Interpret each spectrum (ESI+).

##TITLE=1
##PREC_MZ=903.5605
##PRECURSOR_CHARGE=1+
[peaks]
• 593.273, 100 C35H37N4O5+
• 903.557, 92
• 533.258, 44 C35H35NO4+•
• 594.279, 39
• 592.268, 35 C37H38NO6+
• 885.538, 28
• 534.256, 21
• 611.245, 17
• 626.269, 15
• 886.552, 15
• 901.554, 12
• 884.543, 11 C55H72N4O6+•
• 883.536, 10
• 625.275, 9
• 887.535, 7 C54H71N4O7+ (loss of CH4)
• 607.258, 6
• 608.256, 6
• 609.236, 6 C34H33N4O7+
$$$$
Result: Likely formula C55H74N4O7 ([M+H]+, ion C55H75N4O7+). Class: Tetrapyrroles and derivatives. Observed at 9.3 min.

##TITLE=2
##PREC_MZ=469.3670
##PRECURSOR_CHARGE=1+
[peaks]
• 469.367, 100 C31H49O3+ precursor
• 191.178, 21 C14H23+
• 287.237, 17 C20H31O+
• 425.340, 16 C29H45O2+ (loss of C2H4O)
• 233.190, 16 C16H25O+
• 149.131, 12
• 189.164, 12 C14H21+
• 95.086, 11 C7H11+
• 135.117, 9 C10H15+
• 163.149, 9 C12H19+
• 263.166, 8
• 119.084, 8
• 177.168, 8
• 175.147, 8
• 426.337, 8
• 215.180, 7 C16H23+
• 149.098, 7
• 123.117, 7 C9H15+
$$$$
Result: Likely formula C31H48O3 ([M+H]+, ion C31H49O3+). Class: Prenol lipids. Observed at 8.7 min.

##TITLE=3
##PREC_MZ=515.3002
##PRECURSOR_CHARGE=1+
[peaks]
• 193.122, 100 C12H17O2+
• 469.295, 80 C29H41O5+ (loss of CH2O2)
• 515.300, 65 C30H43O7+ precursor
• 441.299, 37 C28H41O4+ (loss of C2H2O3)
• 399.291, 35
• 470.298, 28
• 423.290, 25 C28H39O3+ (loss of C2H4O4)
• 119.085, 20 C9H11+
• 442.304, 19
• 165.128, 19 C11H17O+
• 137.135, 18
• 187.149, 18
• 329.212, 17 C21H29O3+
• 369.242, 17 C24H33O3+
• 189.126, 15
• 163.115, 15
• 245.150, 15
• 513.300, 14
$$$$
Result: Composition C30H43O7+; not identified further. Observed at 5.3 min.

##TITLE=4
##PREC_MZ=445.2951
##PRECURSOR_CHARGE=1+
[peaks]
• 383.294, 100 C26H39O2+ (loss of CH2O3)
• 235.170, 52
• 245.153, 44 C16H21O2+
• 109.101, 39 C8H13+
• 133.102, 37
• 137.134, 35
• 243.138, 34 C16H19O2+
• 175.146, 34
• 217.157, 34
• 181.124, 34
• 147.118, 32
• 171.117, 32 C13H15+
• 123.117, 31 C9H15+
• 135.116, 30 C10H15+
• 185.133, 30 C14H17+
• 187.144, 28
• 233.155, 27
• 253.198, 25
$$$$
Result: Composition C27H41O5+; not identified further. Observed at 5.1 min.

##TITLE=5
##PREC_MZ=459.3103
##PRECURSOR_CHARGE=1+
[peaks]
• 241.121, 100 C16H17O2+
• 255.140, 80
• 441.300, 78 C28H41O4+ (loss of H2O)
• 215.070, 69 C13H11O3+
• 189.092, 68
• 133.102, 66
• 109.103, 64
• 259.098, 63 C15H15O4+
• 301.143, 60 C18H21O4+
• 269.152, 56 C18H21O2+
• 395.295, 54 C27H39O2+ (loss of CH2O2 + H2O)
• 213.092, 54
• 197.131, 54 C15H17+
• 287.164, 53 C18H23O3+
• 259.133, 52 C16H19O3+
• 319.151, 52
• 185.134, 51
• 205.086, 50 C12H13O3+
$$$$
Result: Composition C28H43O5+; not identified further. Observed at 5.8 min.
Candidates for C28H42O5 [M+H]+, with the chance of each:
  Sominone, CC1=C(CO)C(=O)OC(C(C)C2CCC3C4CC=C5CC(O)CC(O)C5(C)C4CCC23C)C1: 19%
  CC1=C(CO)C(=O)OC(C(C)C2CCC3C4CCC5CC(O)CC(=O)C5(C)C4CCC23C)C1: 4%
  not listed: 77%

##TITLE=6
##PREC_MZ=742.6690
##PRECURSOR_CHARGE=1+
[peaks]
• 405.352, 100 C30H45+
• 423.361, 60
• 406.356, 37
• 191.179, 33 C14H23+
• 369.108, 32
• 424.367, 32
• 217.157, 25 C15H21O+
• 217.194, 23 C16H25+
• 203.178, 20 C15H23+
• 419.147, 18
• 189.162, 17
• 285.221, 14 C20H29O+
• 123.117, 13 C9H15+
• 245.189, 12 C17H25O+
• 201.163, 11 C15H21+
• 121.102, 9 C9H13+
• 267.214, 9
• 177.164, 9 C13H21+
$$$$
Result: Likely formula C48H84O4 ([M+NH4]+, ion C48H88NO4+). Observed at 8.9 min.

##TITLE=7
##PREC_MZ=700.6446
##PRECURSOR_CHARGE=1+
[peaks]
• 282.279, 100 C18H36NO+
• 264.268, 36 C18H34N+
• 283.279, 30
• 300.292, 29
• 265.255, 26
• 664.621, 25 C42H82NO4+ (loss of 2 H2O)
• 683.644, 24
• 266.258, 23
• 301.290, 20 C22H37+
• 682.631, 18 C42H84NO5+ (loss of H2O)
• 252.269, 17 C17H34N+
• 340.279, 12
• 318.300, 11 C18H40NO3+
• 665.628, 10
• 121.103, 9
• 293.209, 9 C18H29O3+
• 666.634, 8
• 364.356, 8 C24H46NO+
$$$$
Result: Composition C42H86NO6+; not identified further. Class: Sphingolipids. Observed at 11.6 min.

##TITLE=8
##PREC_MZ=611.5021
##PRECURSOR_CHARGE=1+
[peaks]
• 611.501, 100 C40H67O4+ precursor
• 189.164, 51 C14H21+
• 175.147, 48 C13H19+
• 177.164, 40 C13H21+
• 203.179, 36 C15H23+
• 135.117, 31 C10H15+
• 191.181, 30
• 249.184, 29 C16H25O2+
• 221.190, 26 C15H25O+
• 593.494, 24 C40H65O3+ (loss of H2O)
• 421.348, 19 C30H45O+
• 213.162, 17
• 187.148, 17 C14H19+
• 439.361, 15
• 285.221, 14 C20H29O+
• 201.165, 13
• 161.131, 12 C12H17+
• 219.175, 12 C15H23O+
$$$$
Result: Composition C40H67O4+; not identified further. Observed at 9.2 min.

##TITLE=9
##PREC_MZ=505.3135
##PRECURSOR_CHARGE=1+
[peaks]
• 505.313, 100 C27H46NaO7+ precursor
• 487.303, 43 C27H44NaO6+ (loss of H2O)
• 488.307, 12
• 133.101, 9
• 503.297, 9
• 161.097, 7 C11H13O+
• 147.117, 6 C11H15+
• 175.114, 6
• 173.135, 5
• 159.117, 5 C12H15+
• 412.292, 5
• 485.287, 5
• 370.254, 5
• 411.286, 5 C25H40NaO3+ (loss of C2H6O4)
• 203.181, 5
• 175.145, 4
• 121.101, 4 C9H13+
• 457.299, 4
$$$$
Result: Composition C27H46NaO7+; not identified further. Class: Steroids and steroid derivatives. Observed at 5.2 min.

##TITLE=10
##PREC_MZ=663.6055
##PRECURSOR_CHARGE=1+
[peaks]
• 191.180, 100 C14H23+
• 622.033, 54
• 189.164, 50 C14H21+
• 407.363, 43
• 203.180, 40 C15H23+
• 245.227, 26 C18H29+
• 147.118, 25 C11H15+
• 217.192, 25
• 161.134, 24
• 215.180, 20 C16H23+
• 205.191, 16
• 187.148, 16 C14H19+
• 135.115, 15
• 109.103, 15
• 175.148, 15 C13H19+
• 218.204, 15
• 192.186, 14
• 408.364, 14
$$$$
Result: Composition C46H79O2+; not identified further. Observed at 12.2 min.

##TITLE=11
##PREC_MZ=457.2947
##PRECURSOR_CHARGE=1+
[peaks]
• 253.121, 100 C17H17O2+
• 393.278, 53 C27H37O2+ (loss of CH2O2 + H2O)
• 281.155, 39
• 457.295, 34 C28H41O5+ precursor
• 295.169, 30 C20H23O2+
• 239.105, 29
• 109.102, 26 C8H13+
• 254.129, 24 C17H18O2+•
• 213.092, 22
• 267.139, 21 C18H19O2+
• 189.163, 21 C14H21+
• 345.169, 21 C20H25O5+
• 237.126, 20 C17H17O+
• 183.116, 18 C14H15+
• 123.116, 18 C9H15+
• 107.086, 18 C8H11+
• 145.103, 17
• 203.177, 17
$$$$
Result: Composition C28H41O5+; not identified further. Observed at 6.0 min.

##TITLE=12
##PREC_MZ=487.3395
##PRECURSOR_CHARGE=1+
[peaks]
• 487.341, 100 C30H47O5+ precursor
• 121.101, 42 C9H13+
• 370.250, 41 C24H34O3+•
• 175.148, 37 C13H19+
• 235.169, 31 C15H23O2+
• 189.163, 30 C14H21+
• 159.116, 29 C12H15+
• 205.160, 29
• 147.115, 22
• 133.103, 22
• 135.116, 22 C10H15+
• 173.133, 20 C13H17+
• 187.147, 20
• 485.327, 20
• 441.337, 19 C29H45O3+ (loss of CH2O2)
• 469.327, 19
• 221.150, 19
• 161.133, 18
$$$$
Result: Composition C30H47O5+; not identified further. Observed at 5.1 min.

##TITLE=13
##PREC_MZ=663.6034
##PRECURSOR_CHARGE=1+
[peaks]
• 191.180, 100 C14H23+
• 407.367, 38 C30H47+
• 189.163, 34 C14H21+
• 217.194, 26 C16H25+
• 269.225, 24 C20H29+
• 203.180, 21 C15H23+
• 109.103, 19
• 119.088, 17
• 408.370, 17
• 121.102, 15
• 173.136, 15
• 147.118, 14
• 245.226, 13 C18H29+
• 177.161, 12
• 205.197, 12
• 171.115, 12
• 175.146, 11
• 95.083, 10
$$$$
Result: Composition C46H79O2+; not identified further. Observed at 10.9 min.

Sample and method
Organism or sample type: Atta texana
Acquired on: maXis
Run details: extract: dichloromethane-methanol (2:1); setting: fungus garden layer D; method: C18 reversed phase LC, maXis Q-TOF, ESI positive; material: fungus garden
Data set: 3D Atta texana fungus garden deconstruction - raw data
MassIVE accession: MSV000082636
